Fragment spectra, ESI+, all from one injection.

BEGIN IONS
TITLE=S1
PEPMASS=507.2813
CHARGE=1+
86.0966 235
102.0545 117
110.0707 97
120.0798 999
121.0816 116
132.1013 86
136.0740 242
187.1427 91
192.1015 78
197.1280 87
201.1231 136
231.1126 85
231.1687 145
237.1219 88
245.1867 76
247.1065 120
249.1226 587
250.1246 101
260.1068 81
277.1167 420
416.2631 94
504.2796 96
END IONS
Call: C25H39N4O7+; most likely C25H38N4O7 as [M+H]+. No structure assigned. (p = 0.96). Retention 3.6 min.
Ranked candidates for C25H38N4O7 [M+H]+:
  CC(C)CC(NC(=O)C(NC(=O)C(CCC(=O)O)NC(=O)C(N)Cc1ccccc1)C(C)C)C(=O)O (in silico) 0.05
  CCC(C)C(NC(=O)C(NC(=O)C(CCC(=O)O)NC(=O)C(N)Cc1ccccc1)C(C)C)C(=O)O (in silico) 0.05
  something else 0.90
Peaks:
  86.0966 C5H12N+
  102.0545 C4H8NO2+
  110.0707 C5H8N3+
  132.1013 C6H14NO2+
  136.0740 C8H10NO+
  187.1427 C9H19N2O2+
  192.1015 C11H14NO2+
  197.1280 C10H17N2O2+
  201.1231 C9H17N2O3+
  231.1687 C11H23N2O3+
  237.1219 C12H17N2O3+
  247.1065 C13H15N2O3+
  249.1226 C13H17N2O3+
  277.1167 C14H17N2O4+

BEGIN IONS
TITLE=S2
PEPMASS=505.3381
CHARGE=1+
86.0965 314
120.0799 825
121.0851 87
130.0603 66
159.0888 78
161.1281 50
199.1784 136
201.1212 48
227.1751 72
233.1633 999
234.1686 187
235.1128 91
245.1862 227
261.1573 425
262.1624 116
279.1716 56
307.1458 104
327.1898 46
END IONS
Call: C27H45N4O5+; most likely C27H44N4O5 as [M+H]+. No structure assigned. Class: Polypeptides. (p = 0.98). Retention 4.2 min.
Peaks:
  86.0965 C5H12N+
  130.0603 C4H8N3O2+
  161.1281 C7H17N2O2+
  199.1784 C11H23N2O+
  201.1212 C9H17N2O3+
  227.1751 C12H23N2O2+
  233.1633 C14H21N2O+
  245.1862 C15H23N3+•
  261.1573 C15H21N2O2+
  327.1898 C16H27N2O5+ (loss of C11H18N2)

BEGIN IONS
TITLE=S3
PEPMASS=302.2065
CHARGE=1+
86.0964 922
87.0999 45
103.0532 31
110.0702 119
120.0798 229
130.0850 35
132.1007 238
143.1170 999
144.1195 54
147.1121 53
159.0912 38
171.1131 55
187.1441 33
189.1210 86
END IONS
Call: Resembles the [M+H]+ spectrum of Gly-Ile (CCC(C)C(N=C(O)CN)C(=O)O, m/z 189.1234); the precursor differs by +C6H11NO. Formula C14H27N3O4, [M+H]+. Likely change: a leucine or isoleucine residue added. The formula is firmer than the structure. Retention 3.0 min.
Peaks:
  86.0964 C5H12N+
  103.0532 C8H7+ (loss of C6H21N3O4)
  110.0702 C5H8N3+ (loss of C9H20O4)
  130.0850 C6H12NO2+ (loss of C8H16N2O2)
  132.1007 C6H14NO2+ (loss of C8H14N2O2)
  143.1170 C7H15N2O+ (loss of C7H13NO3)
  147.1121 C6H15N2O2+ (loss of C8H13NO2)

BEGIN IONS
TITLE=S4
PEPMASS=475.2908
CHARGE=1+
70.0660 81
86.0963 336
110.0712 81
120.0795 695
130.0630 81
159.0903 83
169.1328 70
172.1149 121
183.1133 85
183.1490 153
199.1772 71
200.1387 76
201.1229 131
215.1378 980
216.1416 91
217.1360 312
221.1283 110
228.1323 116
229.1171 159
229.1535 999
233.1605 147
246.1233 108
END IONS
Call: C25H39N4O5+; most likely C25H38N4O5 as [M+H]+. No structure assigned. (p = 0.93). Retention 3.5 min.
Peaks:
  86.0963 C5H12N+
  110.0712 C5H8N3+
  159.0903 C10H11N2+
  169.1328 C9H17N2O+
  183.1490 C10H19N2O+
  200.1387 C9H18N3O2+
  201.1229 C9H17N2O3+
  215.1378 C10H19N2O3+
  228.1323 C10H18N3O3+
  229.1171 C10H17N2O4+
  229.1535 C11H21N2O3+

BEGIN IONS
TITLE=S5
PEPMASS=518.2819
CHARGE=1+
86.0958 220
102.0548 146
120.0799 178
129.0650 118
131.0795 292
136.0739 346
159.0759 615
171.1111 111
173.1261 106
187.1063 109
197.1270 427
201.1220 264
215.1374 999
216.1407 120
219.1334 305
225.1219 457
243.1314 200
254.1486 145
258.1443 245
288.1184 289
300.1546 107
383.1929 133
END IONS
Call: C22H40N5O9+; most likely C22H39N5O9 as [M+H]+. No structure assigned. (p = 0.96). Retention 2.7 min.
Peaks:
  86.0958 C5H12N+
  102.0548 C4H8NO2+
  129.0650 C5H9N2O2+
  136.0739 C8H10NO+
  159.0759 C6H11N2O3+
  171.1111 C8H15N2O2+
  187.1063 C8H15N2O3+
  197.1270 C10H17N2O2+
  201.1220 C9H17N2O3+
  215.1374 C10H19N2O3+
  219.1334 C9H19N2O4+
  225.1219 C11H17N2O3+
  243.1314 C11H19N2O4+
  254.1486 C12H20N3O3+

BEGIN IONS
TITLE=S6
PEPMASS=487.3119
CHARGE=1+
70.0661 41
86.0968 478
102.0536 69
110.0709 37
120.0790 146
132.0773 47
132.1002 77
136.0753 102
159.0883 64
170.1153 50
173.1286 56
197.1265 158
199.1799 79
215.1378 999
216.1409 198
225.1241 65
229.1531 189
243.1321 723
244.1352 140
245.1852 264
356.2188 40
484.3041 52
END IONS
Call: C23H43N4O7+; most likely C23H42N4O7 as [M+H]+. No structure assigned. (p = 0.97). Retention 3.8 min.
Peaks:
  86.0968 C5H12N+
  102.0536 C4H8NO2+
  132.1002 C6H14NO2+
  136.0753 C8H10NO+
  197.1265 C10H17N2O2+
  199.1799 C11H23N2O+
  215.1378 C10H19N2O3+
  229.1531 C11H21N2O3+
  243.1321 C11H19N2O4+
  245.1852 C12H25N2O3+
  356.2188 C22H30NO3+ (loss of CH13N3O4)

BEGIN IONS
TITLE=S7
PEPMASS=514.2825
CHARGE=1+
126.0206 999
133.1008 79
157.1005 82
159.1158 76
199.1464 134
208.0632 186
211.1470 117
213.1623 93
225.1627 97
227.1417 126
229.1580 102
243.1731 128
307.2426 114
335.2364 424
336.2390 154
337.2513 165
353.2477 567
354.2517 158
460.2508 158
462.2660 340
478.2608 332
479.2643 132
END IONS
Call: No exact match. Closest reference: Taurocholic acid, CC(CCC(=O)NCCS(=O)(=O)O)C1CCC2C3C(O)CC4CC(O)CCC4(C)C3CC(O)C12C ([M+H-H2O]+ 498.2884), shifted by +15.9949 (+O). That gives C26H44NO7S+. The scaffold is a hypothesis. Retention 4.1 min.
Peaks:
  126.0206 C2H8NO3S+
  133.1008 C10H13+
  157.1005 C12H13+
  159.1158 C12H15+
  199.1464 C15H19+
  208.0632 C7H14NO4S+
  211.1470 C16H19+
  213.1623 C16H21+
  225.1627 C17H21+
  227.1417 C16H19O+
  229.1580 C16H21O+
  243.1731 C17H23O+
  337.2513 C24H33O+ (loss of C2H11NO6S)
  353.2477 C21H37O2S+ (loss of C5H7NO5)
  478.2608 C26H40NO5S+ (loss of 2 H2O)

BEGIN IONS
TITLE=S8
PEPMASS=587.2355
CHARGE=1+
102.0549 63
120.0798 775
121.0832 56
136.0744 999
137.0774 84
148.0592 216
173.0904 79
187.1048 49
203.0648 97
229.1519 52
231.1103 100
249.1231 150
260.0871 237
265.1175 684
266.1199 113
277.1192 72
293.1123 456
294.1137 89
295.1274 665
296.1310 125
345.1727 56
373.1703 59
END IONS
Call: C28H35N4O10+; most likely C28H34N4O10 as [M+H]+. No structure assigned. Class: Polypeptides. (p = 0.99). Retention 2.9 min.
Ranked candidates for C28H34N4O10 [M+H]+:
  NC(Cc1ccc(O)cc1)C(=O)NC(CCC(=O)O)C(=O)NC(Cc1ccccc1)C(=O)NC(CCC(=O)O)C(=O)O (in silico) 0.21
  something else 0.79
Peaks:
  102.0549 C4H8NO2+
  136.0744 C8H10NO+
  148.0592 C5H10NO4+
  173.0904 C7H13N2O3+
  203.0648 C7H11N2O5+
  229.1519 C11H21N2O3+
  231.1103 C13H15N2O2+
  249.1231 C13H17N2O3+
  265.1175 C13H17N2O4+
  293.1123 C14H17N2O5+
  295.1274 C14H19N2O5+
  373.1703 C15H25N4O7+

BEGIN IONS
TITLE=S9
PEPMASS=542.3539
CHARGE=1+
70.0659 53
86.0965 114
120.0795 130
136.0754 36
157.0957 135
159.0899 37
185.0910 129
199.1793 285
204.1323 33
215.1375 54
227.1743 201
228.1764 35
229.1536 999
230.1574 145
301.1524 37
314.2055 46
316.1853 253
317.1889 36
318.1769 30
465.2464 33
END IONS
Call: C26H48N5O7+; most likely C26H47N5O7 as [M+H]+. No structure assigned. (p = 0.98). Retention 3.6 min.
Peaks:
  86.0965 C5H12N+
  157.0957 C7H13N2O2+
  185.0910 C8H13N2O3+
  199.1793 C11H23N2O+
  215.1375 C10H19N2O3+
  227.1743 C12H23N2O2+
  229.1536 C11H21N2O3+
  314.2055 C15H28N3O4+
  316.1853 C14H26N3O5+

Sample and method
Organism: Mus musculus
Instrument: impact
Study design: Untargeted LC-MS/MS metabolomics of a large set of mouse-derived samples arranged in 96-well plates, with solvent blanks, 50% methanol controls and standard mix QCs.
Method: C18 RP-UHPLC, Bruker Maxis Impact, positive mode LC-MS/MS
Keywords: GNPS, Metabolomics, mus musculus
MassIVE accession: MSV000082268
